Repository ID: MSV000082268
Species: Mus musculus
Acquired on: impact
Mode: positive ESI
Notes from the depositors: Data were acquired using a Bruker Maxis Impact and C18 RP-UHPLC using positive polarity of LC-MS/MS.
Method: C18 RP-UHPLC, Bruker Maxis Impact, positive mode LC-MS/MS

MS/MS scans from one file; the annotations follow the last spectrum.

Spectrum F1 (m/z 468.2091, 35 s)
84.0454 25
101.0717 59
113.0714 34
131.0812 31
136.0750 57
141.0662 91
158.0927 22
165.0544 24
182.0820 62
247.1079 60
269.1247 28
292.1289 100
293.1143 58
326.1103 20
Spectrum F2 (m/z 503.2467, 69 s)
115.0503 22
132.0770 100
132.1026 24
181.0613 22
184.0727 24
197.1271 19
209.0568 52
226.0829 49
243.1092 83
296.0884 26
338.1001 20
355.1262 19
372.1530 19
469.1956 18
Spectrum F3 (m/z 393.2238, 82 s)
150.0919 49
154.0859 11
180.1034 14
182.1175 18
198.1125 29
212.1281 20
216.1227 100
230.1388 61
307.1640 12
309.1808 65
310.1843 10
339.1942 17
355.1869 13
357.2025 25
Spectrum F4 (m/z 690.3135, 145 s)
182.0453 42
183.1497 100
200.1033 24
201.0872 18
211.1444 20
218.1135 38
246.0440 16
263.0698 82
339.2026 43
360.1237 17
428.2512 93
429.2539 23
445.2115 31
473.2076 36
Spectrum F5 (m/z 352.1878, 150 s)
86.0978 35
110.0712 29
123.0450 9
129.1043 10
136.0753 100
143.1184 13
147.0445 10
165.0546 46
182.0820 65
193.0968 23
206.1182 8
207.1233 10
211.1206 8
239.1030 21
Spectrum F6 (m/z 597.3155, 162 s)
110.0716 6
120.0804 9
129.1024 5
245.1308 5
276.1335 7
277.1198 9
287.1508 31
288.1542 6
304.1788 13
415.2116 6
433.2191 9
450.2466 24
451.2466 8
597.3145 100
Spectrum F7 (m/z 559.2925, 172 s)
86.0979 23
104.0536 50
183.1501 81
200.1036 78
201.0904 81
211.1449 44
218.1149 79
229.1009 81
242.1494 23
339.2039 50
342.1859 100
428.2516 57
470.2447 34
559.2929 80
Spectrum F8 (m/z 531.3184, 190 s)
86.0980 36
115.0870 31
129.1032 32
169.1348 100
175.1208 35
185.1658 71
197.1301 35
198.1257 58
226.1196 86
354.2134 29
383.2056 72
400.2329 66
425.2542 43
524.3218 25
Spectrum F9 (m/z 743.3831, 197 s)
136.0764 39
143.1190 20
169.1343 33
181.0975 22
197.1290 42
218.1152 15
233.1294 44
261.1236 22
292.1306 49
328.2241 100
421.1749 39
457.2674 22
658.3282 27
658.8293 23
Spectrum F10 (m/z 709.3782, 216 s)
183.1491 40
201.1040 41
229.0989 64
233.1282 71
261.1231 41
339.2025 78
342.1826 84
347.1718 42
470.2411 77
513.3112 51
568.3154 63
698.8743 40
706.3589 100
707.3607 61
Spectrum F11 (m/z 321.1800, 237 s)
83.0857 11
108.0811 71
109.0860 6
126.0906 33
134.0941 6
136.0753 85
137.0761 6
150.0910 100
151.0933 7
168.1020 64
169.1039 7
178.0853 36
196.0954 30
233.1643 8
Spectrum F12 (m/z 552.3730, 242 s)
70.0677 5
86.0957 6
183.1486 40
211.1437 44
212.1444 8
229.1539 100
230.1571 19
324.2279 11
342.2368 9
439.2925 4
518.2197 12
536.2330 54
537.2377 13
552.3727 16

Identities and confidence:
F1 (468.2091): Ion C20H30N5O8+, likely [M+H]+ of C20H29N5O8; structure open. Class: Polypeptides.
Chance of each structure for C20H29N5O8 [M+H]+: CC(O)C(NC(=O)CN)C(=O)NC(CCC(N)=O)C(=O)NC(Cc1ccc(O)cc1)C(=O)O (in silico): 0.20; other: 0.80
Peak assignments: 101.0717: C4H9N2O+; 113.0714: C5H9N2O+; 131.0812: C5H11N2O2+; 136.0750: C8H10NO+; 141.0662: C6H9N2O2+; 158.0927: C6H12N3O2+; 165.0544: C9H9O3+; 247.1079: C13H15N2O3+; 269.1247: C11H17N4O4+; 292.1289: C14H18N3O4+; 293.1143: C17H15N3O2+•; 326.1103: C14H18N2O7+•
F2 (503.2467): Ion C20H35N6O9+, likely [M+H]+ of C20H34N6O9; structure open. Class: Polypeptides.
Chance of each structure for C20H34N6O9 [M+H]+: CC(C)CC(NC(=O)C(CCC(=O)O)NC(=O)C(CCC(N)=O)NC(=O)C(N)CC(N)=O)C(=O)O (in silico): 0.11; CCC(C)C(NC(=O)C(CCC(=O)O)NC(=O)C(CCC(N)=O)NC(=O)C(N)CC(N)=O)C(=O)O (in silico): 0.05; other: 0.84
Peak assignments: 115.0503: C4H7N2O2+; 132.0770: C4H10N3O2+; 132.1026: C6H14NO2+; 181.0613: C8H9N2O3+; 184.0727: C9H12O4+•; 226.0829: C11H14O5+•; 338.1001: C16H18O8+•
F3 (393.2238): Ion C17H33N2O8+, likely [M+H]+ of C17H32N2O8; structure open. Class: Carboxylic acids and derivatives.
Peak assignments: 150.0919: C9H12NO+; 154.0859: C8H12NO2+; 182.1175: C10H16NO2+; 198.1125: C10H16NO3+; 212.1281: C11H18NO3+; 216.1227: C10H18NO4+; 230.1388: C11H20NO4+; 307.1640: C16H23N2O4+; 309.1808: C16H25N2O4+; 357.2025: C17H29N2O6+
F4 (690.3135): Ion C28H48N7O11S+, likely [M+H]+ of C28H47N7O11S; structure open. Class: Polypeptides.
Peak assignments: 183.1497: C10H19N2O+; 200.1033: C8H14N3O3+; 211.1444: C11H19N2O2+; 339.2026: C16H27N4O4+
F5 (352.1878): Ion C17H26N3O5+, likely [M+H]+ of C17H25N3O5; structure open. Class: Polypeptides.
Chance of each structure for C17H25N3O5 [M+H]+: Leu-Gly-Tyr, CC(C)CC(N)C(=O)NCC(=O)NC(Cc1ccc(O)cc1)C(=O)O: 0.51; Ile-Gly-Tyr, CCC(C)C(N)C(=O)NCC(=O)NC(Cc1ccc(O)cc1)C(=O)O: 0.07; Gly-Leu-Tyr, CC(C)CC(NC(=O)CN)C(=O)NC(Cc1ccc(O)cc1)C(=O)O: 0.04; other: 0.38
Peak assignments: 110.0712: C5H8N3+; 136.0753: C8H10NO+; 143.1184: C7H15N2O+; 147.0445: C9H7O2+; 165.0546: C9H9O3+; 193.0968: C10H13N2O2+; 239.1030: C11H15N2O4+
F6 (597.3155): Ion C29H41N8O6+, likely [M+H]+ of C29H40N8O6; structure open. Class: Polypeptides.
Chance of each structure for C29H40N8O6 [M+H]+: N=C(N)NCCCC(NC(=O)C(N)Cc1ccccc1)C(=O)NC(CCC(N)=O)C(=O)NC(Cc1ccccc1)C(=O)O (in silico): 0.23; other: 0.77
Peak assignments: 110.0716: C5H8N3+; 120.0804: C8H10N+; 129.1024: C6H13N2O+; 276.1335: C14H18N3O3+; 277.1198: C15H13N6+; 304.1788: C17H24N2O3+•; 433.2191: C20H29N6O5+; 597.3145: C29H41N8O6+ (precursor)
F7 (559.2925): Ion C24H43N6O7S+, likely [M+H]+ of C24H42N6O7S; structure open. Class: Polypeptides.
Chance of each structure for C24H42N6O7S [M+H]+: CCC(C)C(NC(=O)C1CCCN1C(=O)C(N)CCSC)C(=O)NC(CCC(N)=O)C(=O)NC(C)C(=O)O: 0.29; CSCCC(N)C(=O)N1CCCC1C(=O)NC(CC(C)C)C(=O)NC(CCC(N)=O)C(=O)NC(C)C(=O)O (in silico): 0.05; other: 0.66
Peak assignments: 104.0536: C4H10NS+; 242.1494: C11H20N3O3+; 428.2516: C16H38N5O6S+; 559.2929: C24H43N6O7S+ (precursor)
F8 (531.3184): Unknown.
F9 (743.3831): Formula C40H48F2N8O4 ([M+H]+), rings plus double bonds: 20. No structure assigned.
Peak assignments: 136.0764: C5H11FNO2+; 233.1294: C10H18FN2O3+
F10 (709.3782): Formula C40H49FN8OS ([M+H]+), rings plus double bonds: 20. No structure assigned.
Peak assignments: 183.1491: C10H19N2O+; 339.2025: C17H23N8+; 342.1826: C17H21FN7+
F11 (321.1800): Ion C17H25N2O4+, likely [M+H]+ of C17H24N2O4; structure open.
Peak assignments: 83.0857: C6H11+; 108.0811: C7H10N+; 126.0906: C7H12NO+; 136.0753: C8H10NO+; 150.0910: C9H12NO+; 168.1020: C9H14NO2+; 178.0853: C10H12NO2+; 233.1643: C14H21N2O+
F12 (552.3730): Ion C28H50N5O6+, likely [M+H]+ of C28H49N5O6; structure open.
Chance of each structure for C28H49N5O6 [M+H]+: CC(C)CC(N)C(=O)N1CCCC1C(=O)NC(CC(C)C)C(=O)N1CCCC1C(=O)NC(CC(C)C)C(=O)O: 0.17; CCC(C)C(N)C(=O)N1CCCC1C(=O)NC(C(=O)N1CCCC1C(=O)NC(C(=O)O)C(C)CC)C(C)CC (in silico): 0.16; other: 0.67
Peak assignments: 86.0957: C5H12N+; 183.1486: C10H19N2O+; 211.1437: C11H19N2O2+; 229.1539: C11H21N2O3+; 324.2279: C17H30N3O3+; 342.2368: C17H32N3O4+; 552.3727: C28H50N5O6+ (precursor)
